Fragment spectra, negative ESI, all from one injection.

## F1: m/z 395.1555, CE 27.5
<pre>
> (89.024, 100) <C3H5O3->
> (59.014, 79) <C2H3O2->
> (71.014, 65) <C3H3O2->
> (101.061, 43) <C5H9O2->
> (125.024, 38) <C6H5O3->
> (293.088, 35) <C11H17O9->
> (149.046, 27) <C5H9O5->
> (101.024, 26) <C4H5O3->
> (99.009, 22) <C4H3O3->
> (233.067, 19) <C9H13O7->
> (73.029, 14) <C3H5O2->
> (191.056, 12) <C7H11O6->
> (131.035, 11) <C5H7O4->
> (97.030, 10) <C5H5O2->
> (143.071, 8)
> (85.030, 7) <C4H5O2->
> (113.024, 6) <C5H5O3->
> (69.035, 6) <C4H5O->
</pre>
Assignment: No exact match. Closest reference: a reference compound, CC(C)=CCc1cc(OC2OC(COC3OCC(O)(CO)C3O)C(O)C(O)C2O)ccc1O ([M-H]- 471.1872), shifted by -76.0313 (-C6H4). Formula C16H28O11, [M-H]-. The formula is firmer than the structure.

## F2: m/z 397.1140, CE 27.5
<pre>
> (134.037, 100) <C8H6O2-•>
> (193.051, 89) <C10H9O4->
> (59.014, 42) <C2H3O2->
> (221.067, 19) <C8H13O7->
> (293.103, 18) <C15H17O6->
> (99.045, 17) <C5H7O2->
> (175.040, 17) <C10H7O3->
> (149.061, 13) <C9H9O2->
> (160.017, 11)
> (117.035, 8) <C8H5O->
> (81.035, 6) <C5H5O->
> (194.054, 6)
> (219.066, 6) <C12H11O4->
> (161.046, 6) <C6H9O5->
> (337.093, 5) <C16H17O8- (C2H4O2 lost)>
> (179.056, 5) <C6H11O6->
> (275.092, 5)
> (135.040, 5)
</pre>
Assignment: C18H21O10-; most likely C18H22O10 as [M-H]-. No structure assigned. (p = 0.99).

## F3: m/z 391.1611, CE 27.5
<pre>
> (85.030, 100) <C4H5O2->
> (205.035, 35) <C7H9O7->
> (129.020, 30) <C5H5O4->
> (111.009, 19) <C5H3O3->
> (57.035, 15) <C3H5O->
> (185.118, 14) <C10H17O3->
> (391.160, 10) <precursor>
> (83.014, 8) <C4H3O2->
> (59.014, 7) <C2H3O2->
> (71.014, 5) <C3H3O2->
> (161.046, 5) <C6H9O5->
> (55.019, 4)
> (101.025, 3)
> (86.033, 3)
> (84.022, 3)
> (253.144, 3)
> (75.009, 2)
> (223.047, 2)
</pre>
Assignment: Formula C17H28O10 ([M-H]-), rings plus double bonds: 4. No structure assigned.

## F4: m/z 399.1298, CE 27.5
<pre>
> (195.066, 100) <C10H11O4->
> (59.014, 26) <C2H3O2->
> (135.045, 9) <C8H7O2->
> (85.030, 8) <C4H5O2->
> (223.046, 7) <C7H11O8->
> (136.053, 5)
> (196.070, 5)
> (123.045, 4)
> (151.077, 4)
> (151.040, 3)
> (129.019, 3)
> (111.009, 3)
> (205.035, 2)
> (107.050, 2)
> (71.014, 2)
> (134.038, 2)
> (108.022, 2)
> (119.050, 2)
</pre>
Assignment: C18H23O10-; most likely C18H24O10 as [M-H]-. No structure assigned. (p = 0.97).

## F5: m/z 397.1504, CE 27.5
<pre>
> (163.040, 100) <C9H7O3->
> (193.087, 100) <C11H13O3->
> (178.064, 83) <C10H10O3-•>
> (135.045, 18) <C8H7O2->
> (194.090, 5)
> (59.014, 5) <C2H3O2->
> (164.043, 5)
> (179.067, 4)
> (111.009, 2)
> (85.030, 2)
> (165.055, 1)
> (173.009, 1)
</pre>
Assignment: C19H25O9-; most likely C19H26O9 as [M-H]-. No structure assigned. (p = 0.98).

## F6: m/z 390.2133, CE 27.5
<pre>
> (61.988, 100)
> (59.014, 5) <C2H3O2->
> (327.218, 1)
</pre>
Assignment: Composition C18H32NO8-; not identified further. (p = 0.98).

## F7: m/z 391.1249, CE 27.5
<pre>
> (85.030, 100) <C4H5O2->
> (59.014, 82) <C2H3O2->
> (191.020, 35) <C6H7O7->
> (71.014, 15) <C3H3O2->
> (57.034, 13) <C3H5O->
> (101.024, 12) <C4H5O3->
> (147.030, 12) <C5H7O5->
> (129.020, 10) <C5H5O4->
> (391.124, 9) <precursor>
> (161.046, 8) <C6H9O5->
> (331.176, 8)
> (113.024, 7) <C5H5O3->
> (73.029, 6) <C3H5O2->
> (89.024, 5) <C3H5O3->
> (83.014, 4) <C4H3O2->
> (155.108, 4) <C9H15O2->
> (61.988, 3)
> (167.108, 3)
</pre>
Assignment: C16H23O11-; most likely C16H24O11 as [M-H]-. No structure assigned. (p = 0.99).

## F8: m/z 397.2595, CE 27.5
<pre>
> (59.014, 100) <C2H3O2->
> (187.134, 50) <C10H19O3->
> (227.129, 16) <C12H19O4->
> (185.118, 11) <C10H17O3->
> (397.260, 8) <precursor>
> (312.172, 8)
> (355.248, 5)
> (167.108, 5) <C10H15O2->
> (183.139, 5) <C11H19O2->
> (188.138, 4)
> (61.988, 4)
> (141.129, 2)
> (169.124, 2)
> (78.048, 2)
> (121.873, 2)
> (184.015, 2)
> (316.158, 2)
> (149.045, 1)
</pre>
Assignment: C22H37O6-; most likely C22H38O6 as [M-H]-. No structure assigned. (p = 0.98).

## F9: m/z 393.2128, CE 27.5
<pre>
> (59.014, 100) <C2H3O2->
> (333.192, 11) <C16H29O7- (C2H4O2 lost)>
> (351.202, 10) <C16H31O8- (C2H2O lost)>
> (71.014, 9) <C3H3O2->
> (101.024, 6) <C4H5O3->
> (85.030, 6) <C4H5O2->
> (113.025, 5) <C5H5O3->
> (61.988, 4)
> (73.030, 3)
> (89.024, 2)
> (83.014, 2)
> (161.046, 2)
> (189.149, 2)
> (60.017, 1)
> (191.057, 1)
> (95.014, 1)
> (87.009, 1)
</pre>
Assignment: Composition C18H33O9-; not identified further. Class: Fatty Acyls. (p = 0.98).

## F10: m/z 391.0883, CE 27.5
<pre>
> (88.988, 100) <C2HO4->
> (89.024, 58) <C3H5O3->
> (85.030, 35) <C4H5O2->
> (59.014, 35) <C2H3O2->
> (61.988, 18)
> (75.009, 17) <C2H3O3->
> (191.056, 13) <C7H11O6->
> (60.993, 13) <CHO3->
> (216.991, 11)
> (191.020, 10) <C6H7O7->
> (135.045, 8) <C8H7O2->
> (71.014, 7) <C3H3O2->
> (262.965, 6)
> (147.030, 5) <C5H7O5->
> (57.034, 5) <C3H5O->
> (134.038, 5)
> (179.035, 5) <C9H7O4->
> (129.019, 5) <C5H5O4->
</pre>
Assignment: Tentative composition C15H19O12-. (p = 0.88).

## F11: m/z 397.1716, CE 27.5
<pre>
> (101.024, 100) <C4H5O3->
> (235.119, 79) <C10H19O6->
> (71.014, 76) <C3H3O2->
> (397.171, 73) <precursor>
> (59.014, 67) <C2H3O2->
> (85.030, 44) <C4H5O2->
> (113.025, 38) <C5H5O3->
> (161.046, 36) <C6H9O5->
> (73.030, 31) <C3H5O2->
> (89.024, 23) <C3H5O3->
> (83.014, 22) <C4H3O2->
> (99.009, 13) <C4H3O3->
> (55.019, 9) <C3H3O->
> (119.035, 8) <C4H7O4->
> (134.038, 8)
> (159.030, 7) <C6H7O5->
> (193.050, 6) <C10H9O4->
> (143.035, 6) <C6H7O4->
</pre>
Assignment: Composition C16H29O11-; not identified further. (p = 1.00).

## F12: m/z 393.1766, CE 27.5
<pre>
> (393.176, 100) <precursor>
> (261.134, 62) <C12H21O6->
> (59.014, 58) <C2H3O2->
> (71.014, 45) <C3H3O2->
> (101.024, 42) <C4H5O3->
> (73.029, 24) <C3H5O2->
> (85.029, 21) <C4H5O2->
> (113.024, 20) <C5H5O3->
> (161.046, 18) <C6H9O5->
> (83.014, 9) <C4H3O2->
> (89.025, 8) <C3H5O3->
> (99.009, 8) <C4H3O3->
> (262.138, 4)
> (159.030, 3) <C6H7O5->
> (95.014, 3) <C5H3O2->
> (125.024, 3) <C6H5O3->
> (55.019, 3)
> (57.034, 3) <C3H5O->
</pre>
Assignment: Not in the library, but it fragments like 1-Octen-3-yl primeveroside (C=CC(CCCCC)OC1OC(COC2OCC(O)C(O)C2O)C(O)C(O)C1O) offset by -28.0313 = -C2H4. So [M-H]- of C17H30O10.

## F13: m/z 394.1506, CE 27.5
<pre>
> (61.988, 100)
> (59.014, 16) <C2H3O2->
> (150.056, 2)
</pre>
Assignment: Composition C19H24NO8-; not identified further. (p = 0.96).

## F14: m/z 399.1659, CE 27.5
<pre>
> (339.145, 100) <C17H23O7- (C2H4O2 lost)>
> (59.014, 81) <C2H3O2->
> (357.155, 68) <C17H25O8- (C2H2O lost)>
> (195.103, 41) <C11H15O3->
> (180.079, 35) <C10H12O3-•>
> (71.014, 24) <C3H3O2->
> (85.030, 21) <C4H5O2->
> (101.024, 16) <C4H5O3->
> (340.148, 12)
> (113.024, 11) <C5H5O3->
> (135.045, 10) <C8H7O2->
> (73.030, 9) <C3H5O2->
> (83.014, 8) <C4H3O2->
> (151.040, 8) <C8H7O3->
> (358.159, 7)
> (137.024, 6) <C7H5O3->
> (121.030, 5) <C7H5O2->
> (399.165, 5) <precursor>
</pre>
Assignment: Composition C19H27O9-; not identified further. (p = 1.00).

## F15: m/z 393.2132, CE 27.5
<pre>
> (59.014, 100) <C2H3O2->
> (333.192, 16) <C16H29O7- (C2H4O2 lost)>
> (71.014, 5) <C3H3O2->
> (85.030, 4) <C4H5O2->
> (101.025, 4) <C4H5O3->
> (161.046, 3)
> (73.030, 2)
> (113.025, 2)
> (195.067, 1)
> (83.014, 1)
> (334.197, 1)
> (60.017, 1)
> (107.051, 1)
> (393.212, 1) <precursor>
> (70.969, 1)
</pre>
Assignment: Composition C18H33O9-; not identified further. (p = 0.98).

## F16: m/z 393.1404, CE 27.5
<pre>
> (85.030, 100) <C4H5O2->
> (191.020, 45) <C6H7O7->
> (59.014, 34) <C2H3O2->
> (393.140, 15) <precursor>
> (57.035, 14) <C3H5O->
> (147.030, 14) <C5H7O5->
> (129.019, 12) <C5H5O4->
> (71.014, 6) <C3H3O2->
> (201.113, 5) <C10H17O4->
> (61.988, 5)
> (111.009, 4)
> (83.014, 3)
> (173.009, 3)
> (102.986, 2)
> (139.113, 2)
> (375.128, 2)
> (103.004, 2)
> (185.118, 2)
</pre>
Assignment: C16H25O11-; most likely C16H26O11 as [M-H]-. No structure assigned. (p = 0.99).
Candidates for C16H26O11 [M-H]-, with the chance of each: O=C(O)CCCCCCCCC(=O)OC(C(=O)O)C(O)C(O)C(O)C(=O)O (in silico) (13%); something else (87%)

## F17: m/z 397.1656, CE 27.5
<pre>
> (328.095, 100) <C18H16O6-•>
> (163.040, 68) <C9H7O3->
> (137.024, 58) <C7H5O3->
> (124.017, 19) <C6H4O3-•>
> (109.030, 13) <C6H5O2->
> (179.035, 13) <C9H7O4->
> (329.099, 12)
> (397.165, 10) <precursor>
> (162.032, 9)
> (123.009, 8)
> (175.040, 6) <C10H7O3->
> (122.037, 6)
> (150.032, 5)
> (153.019, 4) <C7H5O4->
> (135.045, 4) <C8H7O2->
> (164.044, 3)
> (111.009, 3)
> (121.030, 3)
</pre>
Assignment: C23H25O6-; most likely C23H26O6 as [M-H]-. No structure assigned. (p = 0.99).
Candidates for C23H26O6 [M-H]-, with the chance of each: CC(C)=CCOc1ccc(C2OCC3C(c4ccc(O)c(O)c4)OCC23)cc1O (in silico) (13%); CC(C)=CCOc1cc(C2OCC3C(c4ccc(O)c(O)c4)OCC23)ccc1O (in silico) (4%); something else (83%)

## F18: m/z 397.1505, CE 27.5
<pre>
> (193.087, 100) <C11H13O3->
> (163.040, 94) <C9H7O3->
> (178.064, 80) <C10H10O3-•>
> (135.045, 22) <C8H7O2->
> (59.014, 9) <C2H3O2->
> (85.030, 8) <C4H5O2->
> (194.090, 5)
> (179.067, 5)
> (71.014, 5) <C3H3O2->
> (164.043, 5)
> (129.019, 5) <C5H5O4->
> (89.024, 4) <C3H5O3->
> (69.929, 3)
> (111.009, 3)
> (101.025, 2)
> (113.025, 2)
> (134.037, 2)
> (147.030, 2)
</pre>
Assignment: C19H25O9-; most likely C19H26O9 as [M-H]-. No structure assigned. (p = 0.98).

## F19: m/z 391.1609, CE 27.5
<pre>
> (85.030, 100) <C4H5O2->
> (59.014, 71) <C2H3O2->
> (205.035, 33) <C7H9O7->
> (129.019, 32) <C5H5O4->
> (111.009, 20) <C5H3O3->
> (57.034, 14) <C3H5O->
> (185.118, 9) <C10H17O3->
> (71.014, 9) <C3H3O2->
> (83.014, 8) <C4H3O2->
> (161.045, 7) <C6H9O5->
> (391.158, 6) <precursor>
> (55.019, 5) <C3H3O->
> (155.108, 5) <C9H15O2->
> (101.024, 4) <C4H5O3->
> (331.175, 3)
> (73.029, 3)
> (253.144, 3)
> (86.033, 3)
</pre>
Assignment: Level 4: C17H27O10-.

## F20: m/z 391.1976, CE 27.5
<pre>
> (59.014, 100) <C2H3O2->
> (85.030, 28) <C4H5O2->
> (71.014, 18) <C3H3O2->
> (101.024, 14) <C4H5O3->
> (89.024, 14) <C3H5O3->
> (61.988, 14)
> (349.187, 14) <C16H29O8- (C2H2O lost)>
> (73.029, 10) <C3H5O2->
> (113.025, 8) <C5H5O3->
> (191.020, 6) <C6H7O7->
> (119.035, 6) <C4H7O4->
> (161.046, 5) <C6H9O5->
> (57.034, 5) <C3H5O->
> (187.134, 5) <C10H19O3->
> (391.199, 5) <precursor>
> (83.014, 4) <C4H3O2->
> (129.019, 4)
> (167.035, 4)
</pre>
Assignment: Composition C18H31O9-; not identified further. (p = 0.99).

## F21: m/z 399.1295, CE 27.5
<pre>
> (109.029, 100) <C6H5O2->
> (153.019, 60) <C7H5O4->
> (399.127, 17) <precursor>
> (59.014, 12) <C2H3O2->
> (65.040, 8) <C5H5->
> (149.045, 7) <C5H9O5->
> (223.134, 6) <C13H19O3->
> (135.009, 5)
> (67.019, 3)
> (267.124, 3)
> (110.033, 3)
> (101.061, 3)
> (154.023, 3)
> (89.024, 2)
> (71.014, 2)
> (191.056, 2)
> (85.030, 1)
> (75.009, 1)
</pre>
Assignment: C18H23O10-; most likely C18H24O10 as [M-H]-. No structure assigned. (p = 0.98).

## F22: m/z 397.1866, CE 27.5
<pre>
> (397.186, 100) <precursor>
> (335.186, 37) <C19H27O5- (CH2O3 lost)>
> (193.051, 13) <C10H9O4->
> (134.037, 13) <C8H6O2-•>
> (257.155, 12) <C17H21O2->
> (379.176, 12) <C20H27O7- (H2O lost)>
> (273.186, 10) <C18H25O2->
> (261.113, 8) <C15H17O4->
> (113.061, 7) <C6H9O2->
> (353.197, 5)
> (309.207, 4)
> (336.191, 4)
> (87.045, 4) <C4H7O2->
> (149.061, 4) <C9H9O2->
> (137.097, 4) <C9H13O->
> (111.009, 3) <C5H3O3->
> (275.165, 3) <C17H23O3->
> (291.196, 3) <C18H27O3->
</pre>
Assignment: C20H29O8-; most likely C20H30O8 as [M-H]-. No structure assigned. (p = 0.95).

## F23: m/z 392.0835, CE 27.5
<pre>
> (61.988, 100)
> (59.014, 5) <C2H3O2->
> (123.045, 5) <C7H7O2->
> (329.089, 4)
> (109.030, 3)
> (85.030, 2)
> (71.014, 1)
> (149.024, 1)
> (167.035, 1)
</pre>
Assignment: The ion is best explained as C14H18NO12-.

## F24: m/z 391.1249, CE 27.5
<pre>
> (85.030, 100) <C4H5O2->
> (59.014, 82) <C2H3O2->
> (191.020, 35) <C6H7O7->
> (71.014, 15) <C3H3O2->
> (57.034, 13) <C3H5O->
> (101.024, 12) <C4H5O3->
> (147.030, 12) <C5H7O5->
> (129.020, 10) <C5H5O4->
> (391.124, 9) <precursor>
> (161.046, 8) <C6H9O5->
> (331.176, 8)
> (113.024, 7) <C5H5O3->
> (73.029, 6) <C3H5O2->
> (89.024, 5) <C3H5O3->
> (83.014, 4) <C4H3O2->
> (155.108, 4) <C9H15O2->
> (61.988, 3)
> (167.108, 3)
</pre>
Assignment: C16H23O11-; most likely C16H24O11 as [M-H]-. No structure assigned. (p = 0.99).

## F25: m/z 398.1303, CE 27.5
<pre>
> (61.988, 100)
> (59.014, 19) <C2H3O2->
> (249.135, 3)
> (134.038, 2)
> (193.072, 2)
> (85.030, 2)
> (194.055, 2)
> (101.025, 2)
> (193.051, 2)
> (135.041, 1)
> (175.062, 1)
> (71.014, 1)
> (223.062, 1)
</pre>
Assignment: Level 4: C14H24NO12-.

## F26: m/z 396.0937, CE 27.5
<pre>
> (223.061, 100) <C11H11O5->
> (149.024, 75) <C8H5O3->
> (164.048, 56) <C9H8O3-•>
> (193.050, 54) <C10H9O4->
> (134.037, 50) <C8H6O2-•>
> (61.988, 12)
> (59.014, 12) <C2H3O2->
> (121.030, 10) <C7H5O2->
> (117.035, 8) <C8H5O->
> (250.138, 6)
> (224.065, 6)
> (85.030, 6) <C4H5O2->
> (71.014, 5) <C3H3O2->
> (191.056, 5) <C7H11O6->
> (147.045, 5) <C9H7O2->
> (101.024, 5) <C4H5O3->
> (119.050, 5) <C8H7O->
> (149.061, 4) <C9H9O2->
</pre>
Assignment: Composition C17H18NO10-; not identified further. (p = 0.94).

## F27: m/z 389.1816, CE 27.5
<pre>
> (59.014, 100) <C2H3O2->
> (73.029, 86) <C3H5O2->
> (101.024, 67) <C4H5O3->
> (71.014, 49) <C3H3O2->
> (389.182, 42) <precursor>
> (83.014, 25) <C4H3O2->
> (161.046, 16) <C6H9O5->
> (113.025, 14) <C5H5O3->
> (89.024, 11) <C3H5O3->
> (85.030, 8) <C4H5O2->
> (167.108, 7) <C10H15O2->
> (149.046, 6) <C5H9O5->
> (143.035, 5) <C6H7O4->
> (119.035, 5) <C4H7O4->
> (131.035, 5) <C5H7O4->
> (185.119, 4) <C10H17O3->
> (125.025, 3)
> (347.171, 3)
</pre>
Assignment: C18H29O9-; most likely C18H30O9 as [M-H]-. No structure assigned. (p = 0.96).

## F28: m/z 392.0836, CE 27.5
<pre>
> (329.088, 100)
> (123.045, 96) <C7H7O2->
> (59.014, 40) <C2H3O2->
> (61.988, 28)
> (109.030, 26) <C6H5O2->
> (149.025, 20) <C8H5O3->
> (167.035, 15) <C8H7O4->
> (85.030, 12) <C4H5O2->
> (330.091, 9)
> (108.022, 9)
> (71.014, 7) <C3H3O2->
> (79.055, 6) <C6H7->
> (81.035, 5) <C5H5O->
> (124.049, 4)
> (89.025, 4) <C3H5O3->
> (113.024, 4) <C5H5O3->
> (95.014, 4)
> (191.056, 4)
</pre>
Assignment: The ion is best explained as C14H18NO12-.

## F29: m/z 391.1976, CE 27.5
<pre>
> (59.014, 100) <C2H3O2->
> (331.176, 35) <C16H27O7- (C2H4O2 lost)>
> (161.046, 18) <C6H9O5->
> (71.014, 17) <C3H3O2->
> (101.024, 17) <C4H5O3->
> (85.030, 13) <C4H5O2->
> (113.024, 10) <C5H5O3->
> (89.024, 9) <C3H5O3->
> (73.030, 5) <C3H5O2->
> (332.179, 4)
> (119.035, 3)
> (83.014, 2)
> (391.198, 2) <precursor>
> (179.056, 2)
> (159.030, 2)
> (99.009, 2)
> (95.014, 2)
> (57.034, 1)
</pre>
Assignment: Composition C18H31O9-; not identified further. Class: Fatty Acyls. (p = 1.00).

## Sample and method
Organism listed for the study: Zanthoxylum armatum
Acquired on: Q Exactive
Data set: Reference metabolome of Zanthoxylum armatum, several tissues, redundant spectra removed
